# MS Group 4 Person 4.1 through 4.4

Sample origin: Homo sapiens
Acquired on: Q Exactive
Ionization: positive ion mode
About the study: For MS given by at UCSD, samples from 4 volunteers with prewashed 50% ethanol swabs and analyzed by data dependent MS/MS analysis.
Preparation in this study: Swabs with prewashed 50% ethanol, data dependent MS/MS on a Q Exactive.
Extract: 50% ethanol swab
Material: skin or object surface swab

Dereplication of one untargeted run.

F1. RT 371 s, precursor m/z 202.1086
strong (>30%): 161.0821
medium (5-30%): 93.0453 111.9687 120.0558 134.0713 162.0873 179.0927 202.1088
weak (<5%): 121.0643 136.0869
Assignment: The ion is C10H12N5+.
Fragment ions: 93.0453 C5H5N2+ | 120.0558 C6H6N3+ (C4H6N2 lost) | 134.0713 C7H8N3+ (C3H4N2 lost) | 136.0869 C7H10N3+ (C3H2N2 lost) | 161.0821 C8H9N4+ (C2H3N lost) | 202.1088 C10H12N5+ (precursor)

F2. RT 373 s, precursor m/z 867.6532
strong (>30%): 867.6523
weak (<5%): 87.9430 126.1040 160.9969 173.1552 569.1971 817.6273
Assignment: Unassigned.

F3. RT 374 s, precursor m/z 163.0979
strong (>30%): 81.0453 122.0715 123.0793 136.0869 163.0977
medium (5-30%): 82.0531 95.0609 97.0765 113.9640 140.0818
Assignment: The ion is C8H11N4+.
Fragment ions: 81.0453 C4H5N2+ (C4H6N2 lost) | 95.0609 C5H7N2+ (C3H4N2 lost) | 97.0765 C5H9N2+ (C3H2N2 lost) | 122.0715 C6H8N3+ (C2H3N lost) | 123.0793 C6H9N3+• | 136.0869 C7H10N3+ (HCN lost) | 163.0977 C8H11N4+ (precursor)

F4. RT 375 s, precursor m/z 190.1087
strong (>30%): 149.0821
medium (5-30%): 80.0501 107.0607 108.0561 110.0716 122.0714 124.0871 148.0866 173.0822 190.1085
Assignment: The ion is C9H12N5+.
Fragment ions: 80.0501 C5H6N+ | 107.0607 C6H7N2+ (C3H5N3 lost) | 108.0561 C5H6N3+ (C4H6N2 lost) | 110.0716 C5H8N3+ (C4H4N2 lost) | 122.0714 C6H8N3+ (C3H4N2 lost) | 124.0871 C6H10N3+ (C3H2N2 lost) | 148.0866 C8H10N3+ (CH2N2 lost) | 149.0821 C7H9N4+ (C2H3N lost) | 173.0822 C9H9N4+ (NH3 lost) | 190.1085 C9H12N5+ (precursor)

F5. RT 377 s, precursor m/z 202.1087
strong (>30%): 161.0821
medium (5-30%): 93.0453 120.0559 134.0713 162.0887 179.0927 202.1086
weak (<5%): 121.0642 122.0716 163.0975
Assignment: The ion is C10H12N5+.
Fragment ions: 93.0453 C5H5N2+ | 120.0559 C6H6N3+ (C4H6N2 lost) | 122.0716 C6H8N3+ (C4H4N2 lost) | 134.0713 C7H8N3+ (C3H4N2 lost) | 161.0821 C8H9N4+ (C2H3N lost) | 163.0975 C8H11N4+ (C2HN lost) | 202.1086 C10H12N5+ (precursor)

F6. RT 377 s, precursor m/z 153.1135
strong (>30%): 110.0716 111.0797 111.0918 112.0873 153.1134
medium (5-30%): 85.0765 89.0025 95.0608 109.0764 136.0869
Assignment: The ion is C7H13N4+.
Fragment ions: 85.0765 C4H9N2+ (C3H4N2 lost) | 95.0608 C5H7N2+ (C2H6N2 lost) | 109.0764 C6H9N2+ (CH4N2 lost) | 110.0716 C5H8N3+ (C2H5N lost) | 111.0918 C6H11N2+ (CH2N2 lost) | 112.0873 C5H10N3+ (C2H3N lost) | 136.0869 C7H10N3+ (NH3 lost) | 153.1134 C7H13N4+ (precursor)

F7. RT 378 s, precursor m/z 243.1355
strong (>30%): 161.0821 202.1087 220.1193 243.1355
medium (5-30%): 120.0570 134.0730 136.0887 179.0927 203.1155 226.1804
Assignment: The ion is C12H15N6+. This ion alone may not settle the call.
Fragment ions: 120.0570 C6H6N3+ | 161.0821 C8H9N4+ (C4H6N2 lost) | 202.1087 C10H12N5+ (C2H3N lost) | 243.1355 C12H15N6+ (precursor)

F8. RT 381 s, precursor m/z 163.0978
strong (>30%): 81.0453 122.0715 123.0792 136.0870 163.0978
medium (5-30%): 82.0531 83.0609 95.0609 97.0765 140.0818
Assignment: The ion is C8H11N4+.
Fragment ions: 81.0453 C4H5N2+ (C4H6N2 lost) | 83.0609 C4H7N2+ (C4H4N2 lost) | 95.0609 C5H7N2+ (C3H4N2 lost) | 97.0765 C5H9N2+ (C3H2N2 lost) | 122.0715 C6H8N3+ (C2H3N lost) | 123.0792 C6H9N3+• | 136.0870 C7H10N3+ (HCN lost) | 163.0978 C8H11N4+ (precursor)

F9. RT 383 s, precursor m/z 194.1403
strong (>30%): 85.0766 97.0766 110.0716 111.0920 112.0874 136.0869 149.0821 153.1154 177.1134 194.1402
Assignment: The ion is C9H16N5+.
Fragment ions: 85.0766 C4H9N2+ | 97.0766 C5H9N2+ (C4H7N3 lost) | 110.0716 C5H8N3+ (C4H8N2 lost) | 111.0920 C6H11N2+ (C3H5N3 lost) | 112.0874 C5H10N3+ (C4H6N2 lost) | 136.0869 C7H10N3+ (C2H6N2 lost) | 149.0821 C7H9N4+ (C2H7N lost) | 194.1402 C9H16N5+ (precursor)

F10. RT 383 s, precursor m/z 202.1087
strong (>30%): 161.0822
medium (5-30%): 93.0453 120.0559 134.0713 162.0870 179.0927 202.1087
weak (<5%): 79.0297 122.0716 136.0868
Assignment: The ion is C10H12N5+.
Fragment ions: 93.0453 C5H5N2+ | 120.0559 C6H6N3+ (C4H6N2 lost) | 122.0716 C6H8N3+ (C4H4N2 lost) | 134.0713 C7H8N3+ (C3H4N2 lost) | 161.0822 C8H9N4+ (C2H3N lost) | 202.1087 C10H12N5+ (precursor)

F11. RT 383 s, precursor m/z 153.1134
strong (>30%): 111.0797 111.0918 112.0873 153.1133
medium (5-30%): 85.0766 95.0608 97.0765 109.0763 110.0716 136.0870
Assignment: The ion is C7H13N4+.
Fragment ions: 85.0766 C4H9N2+ (C3H4N2 lost) | 95.0608 C5H7N2+ (C2H6N2 lost) | 97.0765 C5H9N2+ (C2H4N2 lost) | 109.0763 C6H9N2+ (CH4N2 lost) | 110.0716 C5H8N3+ (C2H5N lost) | 111.0918 C6H11N2+ (CH2N2 lost) | 112.0873 C5H10N3+ (C2H3N lost) | 136.0870 C7H10N3+ (NH3 lost) | 153.1133 C7H13N4+ (precursor)

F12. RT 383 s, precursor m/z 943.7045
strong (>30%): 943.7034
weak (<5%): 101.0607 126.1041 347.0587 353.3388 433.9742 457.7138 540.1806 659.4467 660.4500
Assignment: No confident match or formula.

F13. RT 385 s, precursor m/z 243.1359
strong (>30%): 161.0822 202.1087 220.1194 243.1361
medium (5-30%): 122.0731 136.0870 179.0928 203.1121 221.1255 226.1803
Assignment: The ion is C12H15N6+. This ion alone may not settle the call.
Fragment ions: 136.0870 C7H10N3+ | 161.0822 C8H9N4+ (C4H6N2 lost) | 202.1087 C10H12N5+ (C2H3N lost) | 243.1361 C12H15N6+ (precursor)

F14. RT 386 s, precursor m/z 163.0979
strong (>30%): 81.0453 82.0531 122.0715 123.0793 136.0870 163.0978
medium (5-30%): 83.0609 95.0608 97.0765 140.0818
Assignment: The ion is C8H11N4+.
Fragment ions: 81.0453 C4H5N2+ (C4H6N2 lost) | 83.0609 C4H7N2+ (C4H4N2 lost) | 95.0608 C5H7N2+ (C3H4N2 lost) | 97.0765 C5H9N2+ (C3H2N2 lost) | 122.0715 C6H8N3+ (C2H3N lost) | 123.0793 C6H9N3+• | 136.0870 C7H10N3+ (HCN lost) | 163.0978 C8H11N4+ (precursor)

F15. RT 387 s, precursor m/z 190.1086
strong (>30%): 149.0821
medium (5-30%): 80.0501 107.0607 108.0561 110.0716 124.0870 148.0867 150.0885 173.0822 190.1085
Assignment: The ion is C9H12N5+.
Fragment ions: 80.0501 C5H6N+ | 107.0607 C6H7N2+ (C3H5N3 lost) | 108.0561 C5H6N3+ (C4H6N2 lost) | 110.0716 C5H8N3+ (C4H4N2 lost) | 124.0870 C6H10N3+ (C3H2N2 lost) | 148.0867 C8H10N3+ (CH2N2 lost) | 149.0821 C7H9N4+ (C2H3N lost) | 173.0822 C9H9N4+ (NH3 lost) | 190.1085 C9H12N5+ (precursor)

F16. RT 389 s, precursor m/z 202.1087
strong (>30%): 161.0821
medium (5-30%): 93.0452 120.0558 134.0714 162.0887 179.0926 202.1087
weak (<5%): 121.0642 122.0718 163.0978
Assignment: The ion is C10H12N5+.
Fragment ions: 93.0452 C5H5N2+ | 120.0558 C6H6N3+ (C4H6N2 lost) | 122.0718 C6H8N3+ (C4H4N2 lost) | 134.0714 C7H8N3+ (C3H4N2 lost) | 161.0821 C8H9N4+ (C2H3N lost) | 163.0978 C8H11N4+ (C2HN lost) | 202.1087 C10H12N5+ (precursor)

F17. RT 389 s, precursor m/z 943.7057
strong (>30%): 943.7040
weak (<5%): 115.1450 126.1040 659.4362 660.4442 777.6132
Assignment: Unknown.

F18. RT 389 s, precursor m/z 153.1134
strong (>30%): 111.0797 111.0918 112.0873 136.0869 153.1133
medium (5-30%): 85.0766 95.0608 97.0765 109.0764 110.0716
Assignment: The ion is C7H13N4+.
Fragment ions: 85.0766 C4H9N2+ (C3H4N2 lost) | 95.0608 C5H7N2+ (C2H6N2 lost) | 97.0765 C5H9N2+ (C2H4N2 lost) | 109.0764 C6H9N2+ (CH4N2 lost) | 110.0716 C5H8N3+ (C2H5N lost) | 111.0918 C6H11N2+ (CH2N2 lost) | 112.0873 C5H10N3+ (C2H3N lost) | 136.0869 C7H10N3+ (NH3 lost) | 153.1133 C7H13N4+ (precursor)

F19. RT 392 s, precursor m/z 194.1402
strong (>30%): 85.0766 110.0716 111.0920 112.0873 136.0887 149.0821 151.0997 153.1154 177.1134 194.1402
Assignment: The ion is C9H16N5+.
Fragment ions: 85.0766 C4H9N2+ | 110.0716 C5H8N3+ (C4H8N2 lost) | 111.0920 C6H11N2+ (C3H5N3 lost) | 112.0873 C5H10N3+ (C4H6N2 lost) | 149.0821 C7H9N4+ (C2H7N lost) | 194.1402 C9H16N5+ (precursor)

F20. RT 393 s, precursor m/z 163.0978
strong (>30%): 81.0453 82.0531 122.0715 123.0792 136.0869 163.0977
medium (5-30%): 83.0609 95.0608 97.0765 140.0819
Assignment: The ion is C8H11N4+.
Fragment ions: 81.0453 C4H5N2+ (C4H6N2 lost) | 83.0609 C4H7N2+ (C4H4N2 lost) | 95.0608 C5H7N2+ (C3H4N2 lost) | 97.0765 C5H9N2+ (C3H2N2 lost) | 122.0715 C6H8N3+ (C2H3N lost) | 123.0792 C6H9N3+• | 136.0869 C7H10N3+ (HCN lost) | 163.0977 C8H11N4+ (precursor)

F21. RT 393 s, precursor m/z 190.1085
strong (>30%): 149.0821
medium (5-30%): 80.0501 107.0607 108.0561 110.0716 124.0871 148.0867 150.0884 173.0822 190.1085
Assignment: The ion is C9H12N5+.
Fragment ions: 80.0501 C5H6N+ | 107.0607 C6H7N2+ (C3H5N3 lost) | 108.0561 C5H6N3+ (C4H6N2 lost) | 110.0716 C5H8N3+ (C4H4N2 lost) | 124.0871 C6H10N3+ (C3H2N2 lost) | 148.0867 C8H10N3+ (CH2N2 lost) | 149.0821 C7H9N4+ (C2H3N lost) | 173.0822 C9H9N4+ (NH3 lost) | 190.1085 C9H12N5+ (precursor)

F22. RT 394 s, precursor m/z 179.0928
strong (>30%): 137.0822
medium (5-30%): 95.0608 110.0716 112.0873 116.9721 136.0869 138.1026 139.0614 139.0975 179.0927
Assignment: The ion is C8H11N4O+.
Fragment ions: 95.0608 C5H7N2+ (C3H4N2O lost) | 110.0716 C5H8N3+ (C3H3NO lost) | 112.0873 C5H10N3+ (C3HNO lost) | 136.0869 C7H10N3+ (HNCO lost) | 137.0822 C6H9N4+ (C2H2O lost) | 139.0614 C5H7N4O+ (C3H4 lost) | 179.0927 C8H11N4O+ (precursor)

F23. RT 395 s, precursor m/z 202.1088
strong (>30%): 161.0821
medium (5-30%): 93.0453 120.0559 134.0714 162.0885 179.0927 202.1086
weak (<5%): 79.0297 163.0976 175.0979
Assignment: The ion is C10H12N5+.
Fragment ions: 79.0297 C4H3N2+ | 93.0453 C5H5N2+ | 120.0559 C6H6N3+ (C4H6N2 lost) | 134.0714 C7H8N3+ (C3H4N2 lost) | 161.0821 C8H9N4+ (C2H3N lost) | 163.0976 C8H11N4+ (C2HN lost) | 175.0979 C9H11N4+ (HCN lost) | 202.1086 C10H12N5+ (precursor)

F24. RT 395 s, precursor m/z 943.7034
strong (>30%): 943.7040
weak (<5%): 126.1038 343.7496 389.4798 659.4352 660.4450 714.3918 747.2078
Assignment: No annotation.

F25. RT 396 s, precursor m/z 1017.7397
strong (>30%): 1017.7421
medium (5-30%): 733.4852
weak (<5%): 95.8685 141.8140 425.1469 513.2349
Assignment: No confident match or formula.

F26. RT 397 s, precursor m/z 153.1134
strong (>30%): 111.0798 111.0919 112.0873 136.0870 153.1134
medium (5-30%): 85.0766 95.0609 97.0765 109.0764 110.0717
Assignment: The ion is C7H13N4+.
Fragment ions: 85.0766 C4H9N2+ (C3H4N2 lost) | 95.0609 C5H7N2+ (C2H6N2 lost) | 97.0765 C5H9N2+ (C2H4N2 lost) | 109.0764 C6H9N2+ (CH4N2 lost) | 110.0717 C5H8N3+ (C2H5N lost) | 111.0919 C6H11N2+ (CH2N2 lost) | 112.0873 C5H10N3+ (C2H3N lost) | 136.0870 C7H10N3+ (NH3 lost) | 153.1134 C7H13N4+ (precursor)

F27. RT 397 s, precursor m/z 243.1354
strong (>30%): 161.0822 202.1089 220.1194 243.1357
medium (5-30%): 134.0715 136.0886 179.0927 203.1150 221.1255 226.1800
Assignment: The ion is C12H15N6+. This ion alone may not settle the call.
Fragment ions: 134.0715 C7H8N3+ | 161.0822 C8H9N4+ (C4H6N2 lost) | 202.1089 C10H12N5+ (C2H3N lost) | 243.1357 C12H15N6+ (precursor)

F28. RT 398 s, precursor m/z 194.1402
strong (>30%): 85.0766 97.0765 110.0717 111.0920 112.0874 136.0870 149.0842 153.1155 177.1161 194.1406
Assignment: The ion is C9H16N5+.
Fragment ions: 85.0766 C4H9N2+ | 97.0765 C5H9N2+ (C4H7N3 lost) | 110.0717 C5H8N3+ (C4H8N2 lost) | 111.0920 C6H11N2+ (C3H5N3 lost) | 112.0874 C5H10N3+ (C4H6N2 lost) | 136.0870 C7H10N3+ (C2H6N2 lost) | 194.1406 C9H16N5+ (precursor)

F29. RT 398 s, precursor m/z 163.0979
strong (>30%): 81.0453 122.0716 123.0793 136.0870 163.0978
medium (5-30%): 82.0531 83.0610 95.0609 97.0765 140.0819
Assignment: The ion is C8H11N4+.
Fragment ions: 81.0453 C4H5N2+ (C4H6N2 lost) | 83.0610 C4H7N2+ (C4H4N2 lost) | 95.0609 C5H7N2+ (C3H4N2 lost) | 97.0765 C5H9N2+ (C3H2N2 lost) | 122.0716 C6H8N3+ (C2H3N lost) | 123.0793 C6H9N3+• | 136.0870 C7H10N3+ (HCN lost) | 163.0978 C8H11N4+ (precursor)

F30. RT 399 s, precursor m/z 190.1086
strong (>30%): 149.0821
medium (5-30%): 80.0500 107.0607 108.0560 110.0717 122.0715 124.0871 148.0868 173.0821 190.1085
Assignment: The ion is C9H12N5+.
Fragment ions: 80.0500 C5H6N+ | 107.0607 C6H7N2+ (C3H5N3 lost) | 108.0560 C5H6N3+ (C4H6N2 lost) | 110.0717 C5H8N3+ (C4H4N2 lost) | 122.0715 C6H8N3+ (C3H4N2 lost) | 124.0871 C6H10N3+ (C3H2N2 lost) | 148.0868 C8H10N3+ (CH2N2 lost) | 149.0821 C7H9N4+ (C2H3N lost) | 173.0821 C9H9N4+ (NH3 lost) | 190.1085 C9H12N5+ (precursor)
